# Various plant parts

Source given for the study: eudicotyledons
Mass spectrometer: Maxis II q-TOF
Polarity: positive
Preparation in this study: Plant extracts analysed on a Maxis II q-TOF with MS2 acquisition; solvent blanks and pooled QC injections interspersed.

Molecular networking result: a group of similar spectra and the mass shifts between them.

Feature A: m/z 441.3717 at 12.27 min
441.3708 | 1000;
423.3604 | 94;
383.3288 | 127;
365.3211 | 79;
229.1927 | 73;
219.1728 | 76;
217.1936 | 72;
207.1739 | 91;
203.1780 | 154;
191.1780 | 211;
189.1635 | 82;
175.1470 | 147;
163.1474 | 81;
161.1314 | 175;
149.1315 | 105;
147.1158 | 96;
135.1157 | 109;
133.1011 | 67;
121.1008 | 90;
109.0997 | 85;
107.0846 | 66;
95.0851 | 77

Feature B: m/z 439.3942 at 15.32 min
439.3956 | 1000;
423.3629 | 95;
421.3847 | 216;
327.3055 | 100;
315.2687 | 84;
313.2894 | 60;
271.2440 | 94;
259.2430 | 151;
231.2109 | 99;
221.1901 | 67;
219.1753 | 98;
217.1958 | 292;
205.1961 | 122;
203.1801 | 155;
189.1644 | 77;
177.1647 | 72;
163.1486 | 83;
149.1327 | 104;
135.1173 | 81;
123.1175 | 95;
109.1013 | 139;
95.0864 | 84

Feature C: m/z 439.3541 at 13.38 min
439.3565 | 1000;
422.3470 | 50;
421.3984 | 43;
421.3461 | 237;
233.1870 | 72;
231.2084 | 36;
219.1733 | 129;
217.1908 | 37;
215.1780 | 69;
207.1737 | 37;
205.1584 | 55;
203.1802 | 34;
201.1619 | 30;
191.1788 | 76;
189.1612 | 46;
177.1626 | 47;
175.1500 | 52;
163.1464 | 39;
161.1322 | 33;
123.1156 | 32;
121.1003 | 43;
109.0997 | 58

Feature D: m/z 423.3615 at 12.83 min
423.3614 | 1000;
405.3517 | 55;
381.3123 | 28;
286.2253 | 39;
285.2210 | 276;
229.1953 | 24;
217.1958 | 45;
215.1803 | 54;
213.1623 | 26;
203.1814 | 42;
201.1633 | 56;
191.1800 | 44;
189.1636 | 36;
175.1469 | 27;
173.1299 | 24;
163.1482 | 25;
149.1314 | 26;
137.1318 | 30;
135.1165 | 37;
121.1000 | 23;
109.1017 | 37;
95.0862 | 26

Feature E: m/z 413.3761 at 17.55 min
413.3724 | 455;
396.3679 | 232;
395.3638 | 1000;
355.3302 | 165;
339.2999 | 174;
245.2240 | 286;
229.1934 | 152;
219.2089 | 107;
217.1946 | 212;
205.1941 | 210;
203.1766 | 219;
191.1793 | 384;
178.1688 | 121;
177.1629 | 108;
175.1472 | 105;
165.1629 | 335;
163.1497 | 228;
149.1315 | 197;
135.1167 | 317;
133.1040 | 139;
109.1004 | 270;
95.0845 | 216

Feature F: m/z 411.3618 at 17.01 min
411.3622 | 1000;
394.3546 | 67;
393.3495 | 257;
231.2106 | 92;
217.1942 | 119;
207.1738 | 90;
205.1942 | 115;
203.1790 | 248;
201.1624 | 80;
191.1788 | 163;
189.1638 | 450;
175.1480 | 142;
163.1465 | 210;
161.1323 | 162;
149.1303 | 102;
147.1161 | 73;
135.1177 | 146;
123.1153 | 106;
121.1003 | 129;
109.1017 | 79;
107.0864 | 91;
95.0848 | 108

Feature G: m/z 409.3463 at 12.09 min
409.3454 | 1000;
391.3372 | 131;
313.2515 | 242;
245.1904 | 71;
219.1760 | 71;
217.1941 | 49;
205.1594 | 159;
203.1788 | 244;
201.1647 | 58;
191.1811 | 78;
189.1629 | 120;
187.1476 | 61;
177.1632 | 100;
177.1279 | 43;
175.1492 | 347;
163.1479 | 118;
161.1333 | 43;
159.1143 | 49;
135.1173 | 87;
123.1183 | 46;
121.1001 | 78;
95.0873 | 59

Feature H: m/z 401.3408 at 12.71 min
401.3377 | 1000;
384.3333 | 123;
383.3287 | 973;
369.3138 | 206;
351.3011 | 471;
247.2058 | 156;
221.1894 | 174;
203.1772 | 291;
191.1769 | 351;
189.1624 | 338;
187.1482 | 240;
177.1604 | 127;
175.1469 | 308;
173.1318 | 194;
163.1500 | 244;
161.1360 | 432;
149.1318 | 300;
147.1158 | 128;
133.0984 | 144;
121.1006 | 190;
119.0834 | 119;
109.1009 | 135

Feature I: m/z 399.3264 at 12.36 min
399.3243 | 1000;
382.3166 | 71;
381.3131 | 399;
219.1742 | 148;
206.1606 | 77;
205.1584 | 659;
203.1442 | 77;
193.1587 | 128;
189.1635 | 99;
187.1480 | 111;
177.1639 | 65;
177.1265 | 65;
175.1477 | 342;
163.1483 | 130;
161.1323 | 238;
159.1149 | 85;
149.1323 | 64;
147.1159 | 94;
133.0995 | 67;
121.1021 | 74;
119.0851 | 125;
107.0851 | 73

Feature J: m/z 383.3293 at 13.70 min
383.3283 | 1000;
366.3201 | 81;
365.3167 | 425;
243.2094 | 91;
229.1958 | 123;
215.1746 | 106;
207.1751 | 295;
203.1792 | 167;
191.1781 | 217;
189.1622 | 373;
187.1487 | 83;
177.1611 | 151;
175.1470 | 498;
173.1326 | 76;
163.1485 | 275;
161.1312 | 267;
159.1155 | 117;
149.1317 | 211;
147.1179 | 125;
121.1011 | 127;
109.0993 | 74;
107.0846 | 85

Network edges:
A = J +C3H6O (58.0424)
A = H +C3H4 (40.0310)
F = J +C2H4 (28.0325)
I = J +O (15.9971)
C = J +C3H4O (56.0248)
B = F +C2H4 (28.0323)
E = F +H2 (2.0143)
F = G +H2 (2.0155)
D = F +C (11.9996)

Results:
A: [M+H]+ of C30H48O2. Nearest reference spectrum Soyaspongenol C, CC1(C)C=CC2(C)CCC3(C)C(=CCC4C5(C)CCC(O)C(C)(CO)C5CCC43C)C2C1; the fit is partial, so an isomer is as likely.
J: Fragment formulas: 365.3167 C27H41+, 189.1622 C14H21+, 175.1470 C13H19+. Ion formula C27H43O+; adduct and structure open.
H: Ion formula C27H45O2+; adduct and structure open.
F: Main product ions: 191.1788 C14H23+, 189.1638 C14H21+. Ion formula C29H47O+; adduct and structure open.
I: Ion formula C27H43O2+; adduct and structure open.
C: Ion formula C30H47O2+; adduct and structure open.
B: Ion formula C31H51O+; adduct and structure open. Likely class: Prenol lipids.
E: Peaks explained: 395.3638 C29H47+, 245.2240 C18H29+, 165.1629 C12H21+, 109.1004 C8H13+. Ion formula C29H49O+; adduct and structure open.
G: Ion formula C29H45O+; adduct and structure open.
D: Peaks explained: 405.3517 C30H45+, 285.2210 C20H29O+, 201.1633 C15H21+. Ion formula C30H47O+; adduct and structure open.
